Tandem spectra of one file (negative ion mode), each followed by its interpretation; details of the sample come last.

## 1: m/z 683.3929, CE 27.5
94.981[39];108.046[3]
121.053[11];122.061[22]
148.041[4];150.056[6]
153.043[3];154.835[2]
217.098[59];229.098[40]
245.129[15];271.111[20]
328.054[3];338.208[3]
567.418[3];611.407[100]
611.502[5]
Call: No confident match or formula.

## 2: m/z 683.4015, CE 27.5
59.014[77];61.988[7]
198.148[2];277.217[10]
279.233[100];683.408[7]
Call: Unknown.

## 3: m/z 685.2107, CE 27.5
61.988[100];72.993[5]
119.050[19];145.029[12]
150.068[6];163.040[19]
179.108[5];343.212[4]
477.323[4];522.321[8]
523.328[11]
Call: No annotation.

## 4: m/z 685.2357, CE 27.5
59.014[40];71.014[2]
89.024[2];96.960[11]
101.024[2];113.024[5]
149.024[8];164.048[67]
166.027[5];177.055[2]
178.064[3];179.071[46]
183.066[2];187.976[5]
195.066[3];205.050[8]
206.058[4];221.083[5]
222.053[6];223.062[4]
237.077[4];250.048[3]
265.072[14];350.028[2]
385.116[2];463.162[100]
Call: The ion is C31H41O17-.
Peaks:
  59.014: C2H3O2-
  113.024: C5H5O3-
  149.024: C8H5O3-
  164.048: C9H8O3-•
  179.071: C10H11O3-
  205.050: C11H9O4-
  221.083: C12H13O4-
  223.062: C11H11O5-
  265.072: C13H13O6-
  463.162: C23H27O10-

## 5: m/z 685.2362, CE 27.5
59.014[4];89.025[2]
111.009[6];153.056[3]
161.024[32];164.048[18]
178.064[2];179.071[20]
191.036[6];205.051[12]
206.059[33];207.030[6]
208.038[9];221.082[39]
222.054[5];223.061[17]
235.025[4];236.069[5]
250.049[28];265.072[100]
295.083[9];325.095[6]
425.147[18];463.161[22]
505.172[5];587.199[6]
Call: The ion is C31H41O17-.
Peaks:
  59.014: C2H3O2-
  111.009: C5H3O3-
  161.024: C9H5O3-
  164.048: C9H8O3-•
  179.071: C10H11O3-
  205.051: C11H9O4-
  206.059: C11H10O4-•
  207.030: C10H7O5-
  221.082: C12H13O4-
  223.061: C11H11O5-
  235.025: C11H7O6-
  250.049: C12H10O6-•
  265.072: C13H13O6-
  295.083: C14H15O7-
  425.147: C20H25O10-
  463.161: C23H27O10-
  505.172: C25H29O11-
  587.199: C26H35O15-

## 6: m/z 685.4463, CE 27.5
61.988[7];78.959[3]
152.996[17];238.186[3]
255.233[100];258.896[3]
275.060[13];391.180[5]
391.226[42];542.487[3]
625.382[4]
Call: Unknown.

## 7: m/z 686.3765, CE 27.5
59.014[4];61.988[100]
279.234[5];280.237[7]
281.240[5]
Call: No confident match or formula.

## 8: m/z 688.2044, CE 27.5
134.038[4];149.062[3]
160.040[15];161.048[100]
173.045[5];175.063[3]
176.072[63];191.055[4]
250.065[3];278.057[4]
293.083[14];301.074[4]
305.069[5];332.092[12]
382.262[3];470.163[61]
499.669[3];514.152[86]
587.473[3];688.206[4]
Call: No confident match or formula.

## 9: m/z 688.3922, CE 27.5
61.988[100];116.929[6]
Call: Not annotated.

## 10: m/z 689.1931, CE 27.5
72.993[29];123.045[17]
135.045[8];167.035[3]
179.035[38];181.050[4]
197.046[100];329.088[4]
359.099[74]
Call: Ion formula probably C29H37O19-.
Peaks:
  72.993: C2HO3-
  123.045: C7H7O2-
  135.045: C8H7O2-
  179.035: C9H7O4-
  197.046: C9H9O5-
  329.088: C14H17O9-
  359.099: C15H19O10-

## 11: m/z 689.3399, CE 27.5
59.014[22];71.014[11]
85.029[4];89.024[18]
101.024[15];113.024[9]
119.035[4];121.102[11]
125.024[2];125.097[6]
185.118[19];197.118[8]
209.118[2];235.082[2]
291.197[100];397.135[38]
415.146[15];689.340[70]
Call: The ion is C33H53O15-.
Peaks:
  59.014: C2H3O2-
  71.014: C3H3O2-
  89.024: C3H5O3-
  101.024: C4H5O3-
  113.024: C5H5O3-
  119.035: C4H7O4-
  121.102: C9H13-
  125.097: C8H13O-
  185.118: C10H17O3-
  197.118: C11H17O3-
  291.197: C18H27O3-
  397.135: C15H25O12-
  415.146: C15H27O13-
  689.340: C33H53O15- (precursor)

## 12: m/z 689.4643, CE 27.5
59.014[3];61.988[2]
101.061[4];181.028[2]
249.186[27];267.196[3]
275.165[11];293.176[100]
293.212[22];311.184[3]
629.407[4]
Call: Unknown.

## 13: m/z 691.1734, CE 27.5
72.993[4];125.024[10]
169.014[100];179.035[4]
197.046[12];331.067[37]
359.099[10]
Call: Ion formula probably C28H35O20-.
Peaks:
  125.024: C6H5O3-
  169.014: C7H5O5-
  179.035: C9H7O4-
  197.046: C9H9O5-
  331.067: C13H15O10-
  359.099: C15H19O10-

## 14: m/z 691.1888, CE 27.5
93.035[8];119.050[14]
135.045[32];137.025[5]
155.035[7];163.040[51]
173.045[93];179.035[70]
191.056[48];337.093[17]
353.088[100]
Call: C32H35O17-; most likely C32H36O17 as [M-H]-. No structure assigned. Likely class: Organooxygen compounds.
Peaks:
  93.035: C6H5O-
  119.050: C8H7O-
  135.045: C8H7O2-
  137.025: C7H5O3-
  155.035: C7H7O4-
  163.040: C9H7O3-
  173.045: C7H9O5-
  179.035: C9H7O4-
  191.056: C7H11O6-
  337.093: C16H17O8-
  353.088: C16H17O9-

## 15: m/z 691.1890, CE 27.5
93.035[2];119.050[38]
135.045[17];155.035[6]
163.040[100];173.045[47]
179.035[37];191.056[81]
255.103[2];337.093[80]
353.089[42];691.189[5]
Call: The ion is C32H35O17-. Likely class: Organooxygen compounds.
Peaks:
  119.050: C8H7O-
  135.045: C8H7O2-
  155.035: C7H7O4-
  163.040: C9H7O3-
  173.045: C7H9O5-
  179.035: C9H7O4-
  191.056: C7H11O6-
  337.093: C16H17O8-
  353.089: C16H17O9-
  691.189: C32H35O17- (precursor)

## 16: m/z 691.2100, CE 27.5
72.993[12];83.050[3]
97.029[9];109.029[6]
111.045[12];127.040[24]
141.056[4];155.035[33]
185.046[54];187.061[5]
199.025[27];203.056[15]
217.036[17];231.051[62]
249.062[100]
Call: C29H39O19- fits the precursor and fragments; [M-H]- of C29H40O19. Structure not assigned.
Peaks:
  72.993: C2HO3-
  97.029: C5H5O2-
  109.029: C6H5O2-
  111.045: C6H7O2-
  127.040: C6H7O3-
  155.035: C7H7O4-
  185.046: C8H9O5-
  187.061: C8H11O5-
  199.025: C8H7O6-
  203.056: C8H11O6-
  217.036: C8H9O7-
  231.051: C9H11O7-
  249.062: C9H13O8-

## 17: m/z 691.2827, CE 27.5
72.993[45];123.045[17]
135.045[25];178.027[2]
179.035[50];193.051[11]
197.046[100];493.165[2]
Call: Not annotated.

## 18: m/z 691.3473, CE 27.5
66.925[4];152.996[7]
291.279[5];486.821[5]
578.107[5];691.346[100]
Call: Unassigned.

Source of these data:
Organism listed for the study: Coptis chinensis
Instrument: Q Exactive
Project: Reference metabolome of Coptis chinensis, several tissues, redundant spectra removed
